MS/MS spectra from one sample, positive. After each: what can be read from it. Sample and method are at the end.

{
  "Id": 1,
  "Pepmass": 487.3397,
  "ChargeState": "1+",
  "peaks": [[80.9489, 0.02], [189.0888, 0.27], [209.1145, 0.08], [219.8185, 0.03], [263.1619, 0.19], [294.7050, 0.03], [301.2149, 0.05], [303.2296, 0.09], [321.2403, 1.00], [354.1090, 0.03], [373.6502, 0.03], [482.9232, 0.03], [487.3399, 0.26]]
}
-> No confident match or formula. Observed at 8.0 min.

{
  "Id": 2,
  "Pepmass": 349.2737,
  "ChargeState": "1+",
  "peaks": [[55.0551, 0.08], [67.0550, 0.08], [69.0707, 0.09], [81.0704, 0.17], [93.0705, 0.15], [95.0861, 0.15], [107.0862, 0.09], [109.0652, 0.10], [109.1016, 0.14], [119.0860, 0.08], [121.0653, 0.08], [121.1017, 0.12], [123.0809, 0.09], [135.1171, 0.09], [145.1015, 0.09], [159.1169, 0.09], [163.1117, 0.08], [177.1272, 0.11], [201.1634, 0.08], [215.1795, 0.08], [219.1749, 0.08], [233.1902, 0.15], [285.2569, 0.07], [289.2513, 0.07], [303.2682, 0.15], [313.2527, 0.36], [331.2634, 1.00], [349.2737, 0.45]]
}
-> Composition C22H37O3+; not identified further. (p = 1.00). Observed at 7.0 min.
Structure candidates for C22H38O4 [M+H-H2O]+, most likely first: 0.12 7-[2-(3-hydroxydec-1-enyl)-5-oxocyclopentyl]heptanoic acid, CCCCCCCC(O)C=CC1CCC(=O)C1CCCCCCC(=O)O | 0.08 CCCCCC(O)C=CC1CCC(=O)C1CCCCC(C)(C)CC(=O)O | 0.80 none of these
Peak formulas, by exact mass: 55.0551 C4H7+ | 67.0550 C5H7+ | 69.0707 C5H9+ | 81.0704 C6H9+ | 93.0705 C7H9+ | 95.0861 C7H11+ | 107.0862 C8H11+ | 109.0652 C7H9O+ | 109.1016 C8H13+ | 119.0860 C9H11+ | 121.0653 C8H9O+ | 121.1017 C9H13+ | 123.0809 C8H11O+ | 135.1171 C10H15+ | 145.1015 C11H13+ | 159.1169 C12H15+ | 163.1117 C11H15O+ | 177.1272 C12H17O+ | 215.1795 C16H23+ | 219.1749 C15H23O+ | 233.1902 C16H25O+ | 331.2634 C22H35O2+ | 349.2737 C22H37O3+ precursor

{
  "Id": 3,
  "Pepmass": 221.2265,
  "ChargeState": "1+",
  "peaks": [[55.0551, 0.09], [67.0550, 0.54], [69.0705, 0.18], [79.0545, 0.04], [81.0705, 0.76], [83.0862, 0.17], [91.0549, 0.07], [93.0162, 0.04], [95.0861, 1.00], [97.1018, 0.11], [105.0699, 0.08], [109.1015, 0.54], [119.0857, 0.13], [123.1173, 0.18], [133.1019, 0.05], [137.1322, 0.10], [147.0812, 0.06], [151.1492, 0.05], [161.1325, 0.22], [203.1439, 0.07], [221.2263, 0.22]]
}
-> Composition C16H29+; not identified further. (p = 1.00). Observed at 7.8 min.
Peak formulas, by exact mass: 55.0551 C4H7+ | 67.0550 C5H7+ | 69.0705 C5H9+ | 79.0545 C6H7+ | 81.0705 C6H9+ | 83.0862 C6H11+ | 95.0861 C7H11+ | 97.1018 C7H13+ | 109.1015 C8H13+ | 123.1173 C9H15+ | 137.1322 C10H17+ | 151.1492 C11H19+ | 221.2263 C16H29+ precursor

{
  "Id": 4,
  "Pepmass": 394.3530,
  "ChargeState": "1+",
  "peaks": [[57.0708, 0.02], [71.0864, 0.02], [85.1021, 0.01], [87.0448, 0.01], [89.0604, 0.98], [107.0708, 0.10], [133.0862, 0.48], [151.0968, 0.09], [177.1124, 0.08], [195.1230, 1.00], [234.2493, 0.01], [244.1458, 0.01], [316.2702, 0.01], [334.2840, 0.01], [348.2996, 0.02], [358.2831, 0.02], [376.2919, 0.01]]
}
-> C21H48NO5+; most likely C21H44O5 as [M+NH4]+. No structure assigned. Class: Organooxygen compounds. (p = 0.98). Observed at 7.4 min.
Structure candidates for C21H44O5 [M+NH4]+, most likely first: 0.13 2-[2-[2-(2-tridecoxyethoxy)ethoxy]ethoxy]ethanol, CCCCCCCCCCCCCOCCOCCOCCOCCO | 0.06 2-[2-[2-(2-tridecan-7-yloxyethoxy)ethoxy]ethoxy]ethanol, CCCCCCC(CCCCCC)OCCOCCOCCOCCO | 0.04 CCCCCCCCCCCC(C)OCCOCCOCCOCCO (in silico) | 0.77 none of these
Peak formulas, by exact mass: 107.0708 C4H11O3+ | 151.0968 C6H15O4+ | 195.1230 C8H19O5+

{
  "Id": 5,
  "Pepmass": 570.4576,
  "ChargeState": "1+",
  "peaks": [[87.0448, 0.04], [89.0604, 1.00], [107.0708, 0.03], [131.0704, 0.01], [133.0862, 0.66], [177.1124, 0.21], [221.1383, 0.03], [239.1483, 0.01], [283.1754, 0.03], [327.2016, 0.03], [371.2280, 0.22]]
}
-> C29H64NO9+; most likely C29H60O9 as [M+NH4]+. No structure assigned. (p = 0.96). Observed at 7.3 min.
Structure candidates for C29H60O9 [M+NH4]+, most likely first: 0.26 CCCCCCCCCCCC(C)OCCOCCOCCOCCOCCOCCOCCOCCO | 0.14 CCCCCCCCCCCCCOCCOCCOCCOCCOCCOCCOCCOCCO | 0.04 CCCCCCCCCCC(CC)OCCOCCOCCOCCOCCOCCOCCOCCO (in silico) | 0.03 CCCCCCC(CCCCCC)OCCOCCOCCOCCOCCOCCOCCOCCO (in silico) | 0.53 none of these
Peak formulas, by exact mass: 87.0448 C4H7O2+ | 89.0604 C4H9O2+ | 133.0862 C6H13O3+ | 177.1124 C8H17O4+ | 371.2280 C16H35O9+

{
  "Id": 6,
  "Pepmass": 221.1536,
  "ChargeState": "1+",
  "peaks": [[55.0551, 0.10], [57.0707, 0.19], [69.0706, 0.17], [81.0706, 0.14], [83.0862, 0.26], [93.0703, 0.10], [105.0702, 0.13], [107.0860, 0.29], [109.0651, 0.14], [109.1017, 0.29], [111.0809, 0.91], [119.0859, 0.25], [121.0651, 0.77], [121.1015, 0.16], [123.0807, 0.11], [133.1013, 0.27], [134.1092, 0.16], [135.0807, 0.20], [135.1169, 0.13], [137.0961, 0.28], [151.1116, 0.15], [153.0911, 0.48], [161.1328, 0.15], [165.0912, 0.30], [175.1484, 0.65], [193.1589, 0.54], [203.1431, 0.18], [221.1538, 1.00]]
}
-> Composition C14H21O2+; not identified further. (p = 1.00). Observed at 7.0 min.
Peak formulas, by exact mass: 55.0551 C4H7+ | 57.0707 C4H9+ | 69.0706 C5H9+ | 81.0706 C6H9+ | 83.0862 C6H11+ | 93.0703 C7H9+ | 105.0702 C8H9+ | 107.0860 C8H11+ | 109.0651 C7H9O+ | 109.1017 C8H13+ | 111.0809 C7H11O+ | 119.0859 C9H11+ | 121.0651 C8H9O+ | 121.1015 C9H13+ | 123.0807 C8H11O+ | 133.1013 C10H13+ | 134.1092 C10H14+• | 135.0807 C9H11O+ | 135.1169 C10H15+ | 137.0961 C9H13O+ | 151.1116 C10H15O+ | 153.0911 C9H13O2+ | 161.1328 C12H17+ | 165.0912 C10H13O2+ | 175.1484 C13H19+ | 193.1589 C13H21O+ | 203.1431 C14H19O+ | 221.1538 C14H21O2+ precursor

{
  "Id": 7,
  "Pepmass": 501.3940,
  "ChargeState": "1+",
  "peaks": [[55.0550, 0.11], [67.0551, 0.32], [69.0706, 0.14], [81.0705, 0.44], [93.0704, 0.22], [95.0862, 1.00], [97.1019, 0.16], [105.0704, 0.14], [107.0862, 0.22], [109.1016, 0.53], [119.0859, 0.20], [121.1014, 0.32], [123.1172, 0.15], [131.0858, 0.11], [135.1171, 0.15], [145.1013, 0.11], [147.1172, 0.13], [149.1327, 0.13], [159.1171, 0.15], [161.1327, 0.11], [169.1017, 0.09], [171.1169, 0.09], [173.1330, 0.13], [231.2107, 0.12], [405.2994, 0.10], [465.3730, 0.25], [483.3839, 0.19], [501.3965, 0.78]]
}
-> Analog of Dipterocarpol (CC(C)=CCCC(C)(O)C1CCC2(C)C1CCC1C3(C)CCC(=O)C(C)(C)C3CCC12C); mass difference +58.0055, +C2H2O2. That gives C32H52O4 ([M+H]+). The formula is firmer than the structure. Observed at 7.6 min.
Peak formulas, by exact mass: 55.0550 C4H7+ | 67.0551 C5H7+ | 69.0706 C5H9+ | 81.0705 C6H9+ | 93.0704 C7H9+ | 95.0862 C7H11+ | 105.0704 C8H9+ | 107.0862 C8H11+ | 109.1016 C8H13+ | 119.0859 C9H11+ | 121.1014 C9H13+ | 123.1172 C9H15+ | 131.0858 C10H11+ | 135.1171 C10H15+ | 145.1013 C11H13+ | 147.1172 C11H15+ | 149.1327 C11H17+ | 159.1171 C12H15+ | 161.1327 C12H17+ | 173.1330 C13H17+ | 231.2107 C17H27+ | 465.3730 C32H49O2+ | 483.3839 C32H51O3+ | 501.3965 C32H53O4+ precursor

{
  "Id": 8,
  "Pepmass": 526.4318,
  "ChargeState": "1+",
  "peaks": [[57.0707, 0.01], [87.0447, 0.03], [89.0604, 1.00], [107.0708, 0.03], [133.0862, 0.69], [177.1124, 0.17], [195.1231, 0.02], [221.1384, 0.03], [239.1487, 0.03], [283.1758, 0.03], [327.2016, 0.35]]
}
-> C27H60NO8+; most likely C27H56O8 as [M+NH4]+. No structure assigned. Class: Organooxygen compounds. (p = 0.99). Observed at 7.3 min.
Structure candidates for C27H56O8 [M+NH4]+, most likely first: 0.19 CCCCCCCCCCCCCOCCOCCOCCOCCOCCOCCOCCO | 0.10 CCCCCCCCCCCC(C)OCCOCCOCCOCCOCCOCCOCCO (in silico) | 0.71 none of these
Peak formulas, by exact mass: 327.2016 C14H31O8+

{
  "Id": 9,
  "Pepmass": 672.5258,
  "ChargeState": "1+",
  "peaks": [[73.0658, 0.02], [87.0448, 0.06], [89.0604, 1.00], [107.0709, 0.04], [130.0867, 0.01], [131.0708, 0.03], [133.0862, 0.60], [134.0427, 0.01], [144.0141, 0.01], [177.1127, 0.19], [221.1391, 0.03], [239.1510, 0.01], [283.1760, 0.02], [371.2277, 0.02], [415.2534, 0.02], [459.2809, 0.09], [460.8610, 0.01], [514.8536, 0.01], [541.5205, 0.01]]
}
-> C34H74NO11+; most likely C34H70O11 as [M+NH4]+. No structure assigned. Class: Organooxygen compounds. (p = 0.93). Observed at 7.6 min.
Structure candidates for C34H70O11 [M+NH4]+, most likely first: 0.28 CCCCCCCCCCCCCCOCCOCCOCCOCCOCCOCCOCCOCCOCCOCCO | 0.05 CCCCCCCCCCCCC(C)OCCOCCOCCOCCOCCOCCOCCOCCOCCOCCO (in silico) | 0.67 none of these
Peak formulas, by exact mass: 87.0448 C4H7O2+ | 89.0604 C4H9O2+ | 133.0862 C6H13O3+ | 177.1127 C8H17O4+ | 459.2809 C20H43O11+

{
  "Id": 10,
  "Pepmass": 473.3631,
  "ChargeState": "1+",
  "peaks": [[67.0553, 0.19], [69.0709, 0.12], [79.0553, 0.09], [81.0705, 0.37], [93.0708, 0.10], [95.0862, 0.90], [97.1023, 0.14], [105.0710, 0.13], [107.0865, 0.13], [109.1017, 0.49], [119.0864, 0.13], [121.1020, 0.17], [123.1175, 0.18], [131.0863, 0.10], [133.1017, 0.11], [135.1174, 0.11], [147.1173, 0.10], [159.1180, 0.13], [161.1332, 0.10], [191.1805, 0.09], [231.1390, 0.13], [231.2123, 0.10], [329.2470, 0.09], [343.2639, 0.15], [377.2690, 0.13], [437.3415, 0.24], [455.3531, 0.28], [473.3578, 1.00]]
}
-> No annotation. Observed at 7.1 min.

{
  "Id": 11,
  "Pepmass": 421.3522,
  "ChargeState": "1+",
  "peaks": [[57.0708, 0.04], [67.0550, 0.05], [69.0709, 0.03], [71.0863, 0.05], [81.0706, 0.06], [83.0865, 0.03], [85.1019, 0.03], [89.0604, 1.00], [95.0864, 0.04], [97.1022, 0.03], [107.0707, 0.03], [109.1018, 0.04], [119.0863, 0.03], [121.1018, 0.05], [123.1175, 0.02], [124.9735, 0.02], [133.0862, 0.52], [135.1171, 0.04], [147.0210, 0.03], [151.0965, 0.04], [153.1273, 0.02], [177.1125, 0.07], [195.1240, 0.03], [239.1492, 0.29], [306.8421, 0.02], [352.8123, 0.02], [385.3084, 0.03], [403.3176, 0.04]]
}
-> C23H49O6+; most likely C23H48O6 as [M+H]+. No structure assigned. Class: Organooxygen compounds. (p = 0.96). Observed at 7.4 min.
Structure candidates for C23H48O6 [M+H]+, most likely first: 0.16 2-[2-[2-[2-(2-tridecoxyethoxy)ethoxy]ethoxy]ethoxy]ethanol, CCCCCCCCCCCCCOCCOCCOCCOCCOCCO | 0.08 CCCCCCCCCCCC(C)OCCOCCOCCOCCOCCO (in silico) | 0.76 none of these
Peak formulas, by exact mass: 67.0550 C5H7+ | 71.0863 C5H11+ | 81.0706 C6H9+ | 95.0864 C7H11+ | 121.1018 C9H13+ | 239.1492 C10H23O6+

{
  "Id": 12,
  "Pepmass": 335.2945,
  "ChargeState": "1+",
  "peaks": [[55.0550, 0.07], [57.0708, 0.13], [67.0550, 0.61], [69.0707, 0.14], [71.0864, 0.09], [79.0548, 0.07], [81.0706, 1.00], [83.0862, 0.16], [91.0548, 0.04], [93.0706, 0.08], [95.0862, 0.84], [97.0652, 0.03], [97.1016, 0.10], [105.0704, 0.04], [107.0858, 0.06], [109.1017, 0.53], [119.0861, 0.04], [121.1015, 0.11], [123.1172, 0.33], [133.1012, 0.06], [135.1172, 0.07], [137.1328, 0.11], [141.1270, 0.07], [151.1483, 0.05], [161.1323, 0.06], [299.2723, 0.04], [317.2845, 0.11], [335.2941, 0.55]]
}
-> Composition C22H39O2+; not identified further. Class: Fatty Acyls. (p = 1.00). Observed at 7.5 min.
Peak formulas, by exact mass: 55.0550 C4H7+ | 57.0708 C4H9+ | 67.0550 C5H7+ | 69.0707 C5H9+ | 71.0864 C5H11+ | 79.0548 C6H7+ | 81.0706 C6H9+ | 83.0862 C6H11+ | 91.0548 C7H7+ | 93.0706 C7H9+ | 95.0862 C7H11+ | 97.1016 C7H13+ | 105.0704 C8H9+ | 107.0858 C8H11+ | 109.1017 C8H13+ | 121.1015 C9H13+ | 123.1172 C9H15+ | 133.1012 C10H13+ | 135.1172 C10H15+ | 137.1328 C10H17+ | 141.1270 C9H17O+ | 151.1483 C11H19+ | 161.1323 C12H17+ | 317.2845 C22H37O+ | 335.2941 C22H39O2+ precursor

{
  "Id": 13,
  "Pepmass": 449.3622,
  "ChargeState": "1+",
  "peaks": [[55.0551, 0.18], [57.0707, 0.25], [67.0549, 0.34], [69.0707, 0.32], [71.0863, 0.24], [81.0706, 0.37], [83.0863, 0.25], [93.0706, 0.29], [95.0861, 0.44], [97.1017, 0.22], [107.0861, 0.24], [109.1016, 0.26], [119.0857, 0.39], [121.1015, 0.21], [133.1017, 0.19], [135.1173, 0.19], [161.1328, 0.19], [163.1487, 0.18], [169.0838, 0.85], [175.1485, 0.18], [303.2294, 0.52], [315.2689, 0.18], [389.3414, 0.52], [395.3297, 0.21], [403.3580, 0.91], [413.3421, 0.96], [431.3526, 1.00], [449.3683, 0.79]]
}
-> Unassigned. Observed at 7.9 min.

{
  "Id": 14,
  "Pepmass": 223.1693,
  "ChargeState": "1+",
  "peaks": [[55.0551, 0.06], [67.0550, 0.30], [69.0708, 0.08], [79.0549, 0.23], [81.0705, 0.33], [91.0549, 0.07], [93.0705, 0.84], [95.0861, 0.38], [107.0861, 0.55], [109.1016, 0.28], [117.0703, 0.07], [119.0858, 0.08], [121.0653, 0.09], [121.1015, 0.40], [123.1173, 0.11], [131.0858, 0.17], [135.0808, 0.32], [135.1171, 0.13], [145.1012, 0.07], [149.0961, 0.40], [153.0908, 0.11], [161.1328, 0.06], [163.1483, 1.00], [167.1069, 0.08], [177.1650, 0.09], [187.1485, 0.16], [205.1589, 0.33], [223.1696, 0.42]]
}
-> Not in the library, but it fragments like Sclareolide (CC1(C)CCCC2(C)C1CCC1(C)OC(=O)CC12) offset by -28.0313 = -C2H4. Likely C14H22O2, observed as [M+H]+. Treat the relationship as a lead only. Observed at 7.6 min.
Peak formulas, by exact mass: 55.0551 C4H7+ | 67.0550 C5H7+ | 69.0708 C5H9+ | 79.0549 C6H7+ | 81.0705 C6H9+ | 91.0549 C7H7+ | 93.0705 C7H9+ | 95.0861 C7H11+ | 107.0861 C8H11+ | 109.1016 C8H13+ | 117.0703 C9H9+ | 119.0858 C9H11+ | 121.0653 C8H9O+ | 121.1015 C9H13+ | 123.1173 C9H15+ | 135.0808 C9H11O+ | 135.1171 C10H15+ | 145.1012 C11H13+ | 149.0961 C10H13O+ | 153.0908 C9H13O2+ | 161.1328 C12H17+ | 163.1483 C12H19+ | 187.1485 C14H19+ | 205.1589 C14H21O+ | 223.1696 C14H23O2+ precursor

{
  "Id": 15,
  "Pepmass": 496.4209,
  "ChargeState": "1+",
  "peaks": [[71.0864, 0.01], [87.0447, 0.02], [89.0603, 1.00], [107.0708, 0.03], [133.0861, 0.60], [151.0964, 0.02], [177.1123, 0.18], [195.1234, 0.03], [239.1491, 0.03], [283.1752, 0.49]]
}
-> C26H58NO7+; most likely C26H54O7 as [M+NH4]+. No structure assigned. Class: Organooxygen compounds. (p = 0.92). Observed at 7.8 min.
Structure candidates for C26H54O7 [M+NH4]+, most likely first: 0.30 3,6,9,12,15,18-Hexaoxadotriacontan-1-ol, CCCCCCCCCCCCCCOCCOCCOCCOCCOCCOCCO | 0.07 CCCCCCCCCCCCC(C)OCCOCCOCCOCCOCCOCCO (in silico) | 0.63 none of these

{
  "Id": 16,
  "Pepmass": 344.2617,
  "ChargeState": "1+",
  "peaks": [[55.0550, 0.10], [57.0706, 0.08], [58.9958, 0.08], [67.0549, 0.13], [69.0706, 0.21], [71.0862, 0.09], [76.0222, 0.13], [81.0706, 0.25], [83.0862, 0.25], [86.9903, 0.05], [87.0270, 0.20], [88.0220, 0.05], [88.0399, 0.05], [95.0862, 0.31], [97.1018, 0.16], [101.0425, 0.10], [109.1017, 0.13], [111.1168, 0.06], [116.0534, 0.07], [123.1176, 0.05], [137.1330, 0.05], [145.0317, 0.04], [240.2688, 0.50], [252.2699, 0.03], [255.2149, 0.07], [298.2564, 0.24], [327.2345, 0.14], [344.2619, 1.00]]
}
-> C19H38NO2S+; most likely C19H37NO2S as [M+H]+. No structure assigned. Class: Carboxylic acids and derivatives. (p = 0.98). Observed at 7.0 min.
Structure candidates for C19H37NO2S [M+H]+, most likely first: 0.21 CCCCCCCCCCCCCCCC1NC(C(=O)O)CS1 (in silico) | 0.79 none of these
Peak formulas, by exact mass: 55.0550 C4H7+ | 57.0706 C4H9+ | 58.9958 C2H3S+ | 67.0549 C5H7+ | 69.0706 C5H9+ | 71.0862 C5H11+ | 76.0222 C2H6NS+ | 81.0706 C6H9+ | 83.0862 C6H11+ | 86.9903 C3H3OS+ | 87.0270 C4H7S+ | 88.0220 C3H6NS+ | 88.0399 C3H6NO2+ | 95.0862 C7H11+ | 97.1018 C7H13+ | 101.0425 C5H9S+ | 109.1017 C8H13+ | 111.1168 C8H15+ | 116.0534 C5H10NS+ | 123.1176 C9H15+ | 137.1330 C10H17+ | 145.0317 C6H9O2S+ | 240.2688 C16H34N+ | 252.2699 C17H34N+ | 255.2149 C16H31S+ | 344.2619 C19H38NO2S+ precursor

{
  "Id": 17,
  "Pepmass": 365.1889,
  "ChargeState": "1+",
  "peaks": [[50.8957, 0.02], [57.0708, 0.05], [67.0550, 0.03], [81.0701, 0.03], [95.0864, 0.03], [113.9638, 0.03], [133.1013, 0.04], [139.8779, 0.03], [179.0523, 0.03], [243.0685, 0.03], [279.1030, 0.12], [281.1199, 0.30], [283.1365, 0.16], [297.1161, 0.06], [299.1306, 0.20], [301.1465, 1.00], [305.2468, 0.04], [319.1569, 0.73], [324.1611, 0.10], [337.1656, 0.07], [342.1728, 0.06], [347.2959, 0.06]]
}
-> Unknown. Observed at 7.5 min.

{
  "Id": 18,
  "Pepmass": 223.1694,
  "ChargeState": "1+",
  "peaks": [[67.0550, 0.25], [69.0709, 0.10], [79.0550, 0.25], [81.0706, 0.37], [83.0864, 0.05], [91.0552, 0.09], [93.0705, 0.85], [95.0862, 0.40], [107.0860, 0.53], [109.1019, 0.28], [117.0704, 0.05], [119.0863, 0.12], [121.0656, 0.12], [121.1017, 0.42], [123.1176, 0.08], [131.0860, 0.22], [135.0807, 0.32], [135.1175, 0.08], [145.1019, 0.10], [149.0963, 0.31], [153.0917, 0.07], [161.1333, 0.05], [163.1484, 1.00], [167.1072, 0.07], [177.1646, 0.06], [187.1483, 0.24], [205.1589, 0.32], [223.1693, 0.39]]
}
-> Composition C14H23O2+; not identified further. (p = 1.00). Observed at 7.2 min.
Peak formulas, by exact mass: 67.0550 C5H7+ | 69.0709 C5H9+ | 79.0550 C6H7+ | 81.0706 C6H9+ | 83.0864 C6H11+ | 91.0552 C7H7+ | 93.0705 C7H9+ | 95.0862 C7H11+ | 107.0860 C8H11+ | 109.1019 C8H13+ | 117.0704 C9H9+ | 119.0863 C9H11+ | 121.0656 C8H9O+ | 121.1017 C9H13+ | 123.1176 C9H15+ | 135.0807 C9H11O+ | 135.1175 C10H15+ | 145.1019 C11H13+ | 149.0963 C10H13O+ | 153.0917 C9H13O2+ | 161.1333 C12H17+ | 163.1484 C12H19+ | 167.1072 C10H15O2+ | 177.1646 C13H21+ | 187.1483 C14H19+ | 205.1589 C14H21O+ | 223.1693 C14H23O2+ precursor

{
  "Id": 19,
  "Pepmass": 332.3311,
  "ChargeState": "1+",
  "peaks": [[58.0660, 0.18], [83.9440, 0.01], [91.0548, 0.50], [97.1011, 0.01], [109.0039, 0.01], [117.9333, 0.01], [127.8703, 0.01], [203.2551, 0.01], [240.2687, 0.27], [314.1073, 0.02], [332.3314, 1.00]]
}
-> [M]+ of C23H42N: Benzyl-dimethyl-tetradecylammonium, CCCCCCCCCCCCCC[N+](C)(C)Cc1ccccc1, or an isomer much like it. Class: Benzene and substituted derivatives. (p = 0.96). Observed at 7.0 min.
Structure candidates for C23H42N [M]+, most likely first: 0.96 Benzyl-dimethyl-tetradecylammonium, CCCCCCCCCCCCCC[N+](C)(C)Cc1ccccc1 | 0.04 none of these
Peak formulas, by exact mass: 58.0660 C3H8N+ | 91.0548 C7H7+ | 240.2687 C16H34N+ | 332.3314 C23H42N+ precursor

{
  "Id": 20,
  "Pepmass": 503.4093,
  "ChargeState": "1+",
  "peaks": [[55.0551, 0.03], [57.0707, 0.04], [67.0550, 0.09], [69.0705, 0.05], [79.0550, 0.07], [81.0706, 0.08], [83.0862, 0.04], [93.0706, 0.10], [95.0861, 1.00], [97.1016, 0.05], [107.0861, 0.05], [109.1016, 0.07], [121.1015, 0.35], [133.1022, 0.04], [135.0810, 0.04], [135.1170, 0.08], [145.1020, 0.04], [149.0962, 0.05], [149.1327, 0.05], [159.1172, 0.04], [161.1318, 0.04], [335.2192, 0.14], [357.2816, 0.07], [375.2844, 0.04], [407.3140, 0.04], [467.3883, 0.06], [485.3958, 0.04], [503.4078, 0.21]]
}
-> Formula only (level 4): C32H54O4, [M+H]+. Observed at 7.8 min.
Peak formulas, by exact mass: 57.0707 C4H9+ | 67.0550 C5H7+ | 69.0705 C5H9+ | 79.0550 C6H7+ | 81.0706 C6H9+ | 83.0862 C6H11+ | 93.0706 C7H9+ | 95.0861 C7H11+ | 97.1016 C7H13+ | 107.0861 C8H11+ | 109.1016 C8H13+ | 121.1015 C9H13+ | 135.1170 C10H15+ | 145.1020 C11H13+ | 149.0962 C10H13O+ | 149.1327 C11H17+ | 159.1172 C12H15+ | 503.4078 C32H55O4+ precursor

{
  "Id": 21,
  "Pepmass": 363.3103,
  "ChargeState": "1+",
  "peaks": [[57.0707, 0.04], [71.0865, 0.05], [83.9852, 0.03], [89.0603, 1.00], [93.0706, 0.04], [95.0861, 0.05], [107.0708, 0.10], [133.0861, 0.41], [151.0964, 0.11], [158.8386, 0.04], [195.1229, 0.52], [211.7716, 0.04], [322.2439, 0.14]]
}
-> C20H43O5+; most likely C20H42O5 as [M+H]+. No structure assigned. Class: Organooxygen compounds. (p = 0.97). Observed at 7.0 min.
Structure candidates for C20H42O5 [M+H]+, most likely first: 0.30 3,6,9,12-Tetraoxatetracosan-1-ol, CCCCCCCCCCCCOCCOCCOCCOCCO | 0.08 2-[2-[2-(2-dodecan-2-yloxyethoxy)ethoxy]ethoxy]ethanol, CCCCCCCCCCC(C)OCCOCCOCCOCCO | 0.62 none of these
Peak formulas, by exact mass: 71.0865 C5H11+ | 95.0861 C7H11+ | 107.0708 C4H11O3+ | 151.0964 C6H15O4+ | 195.1229 C8H19O5+

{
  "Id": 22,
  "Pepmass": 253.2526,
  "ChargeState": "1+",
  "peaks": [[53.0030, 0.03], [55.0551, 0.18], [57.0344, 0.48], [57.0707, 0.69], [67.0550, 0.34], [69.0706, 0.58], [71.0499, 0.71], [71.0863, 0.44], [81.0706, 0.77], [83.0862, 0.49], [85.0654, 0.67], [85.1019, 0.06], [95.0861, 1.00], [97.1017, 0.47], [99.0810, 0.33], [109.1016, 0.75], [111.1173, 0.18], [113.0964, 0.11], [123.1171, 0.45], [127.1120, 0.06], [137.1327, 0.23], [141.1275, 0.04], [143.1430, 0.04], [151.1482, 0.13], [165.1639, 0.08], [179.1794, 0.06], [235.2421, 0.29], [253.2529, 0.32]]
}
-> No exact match. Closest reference: FA 16:1 ([M+H-H2O]+ 237.2213), shifted by +16.0313 (+CH4). That gives C17H33O+. The link is tentative. Observed at 7.0 min.
Peak formulas, by exact mass: 55.0551 C4H7+ | 57.0344 C3H5O+ | 57.0707 C4H9+ | 67.0550 C5H7+ | 69.0706 C5H9+ | 71.0499 C4H7O+ | 71.0863 C5H11+ | 81.0706 C6H9+ | 83.0862 C6H11+ | 85.0654 C5H9O+ | 85.1019 C6H13+ | 95.0861 C7H11+ | 97.1017 C7H13+ | 99.0810 C6H11O+ | 109.1016 C8H13+ | 111.1173 C8H15+ | 113.0964 C7H13O+ | 123.1171 C9H15+ | 127.1120 C8H15O+ | 137.1327 C10H17+ | 141.1275 C9H17O+ | 143.1430 C9H19O+ | 151.1482 C11H19+ | 165.1639 C12H21+ | 179.1794 C13H23+ | 235.2421 C17H31+ | 253.2529 C17H33O+ precursor

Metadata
Organism: Homo sapiens
Acquired on: Q Exactive
Material: blood plasma
Method: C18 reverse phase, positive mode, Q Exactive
Extract: methanol-water (4:1)
Clinical group: healthy
Study: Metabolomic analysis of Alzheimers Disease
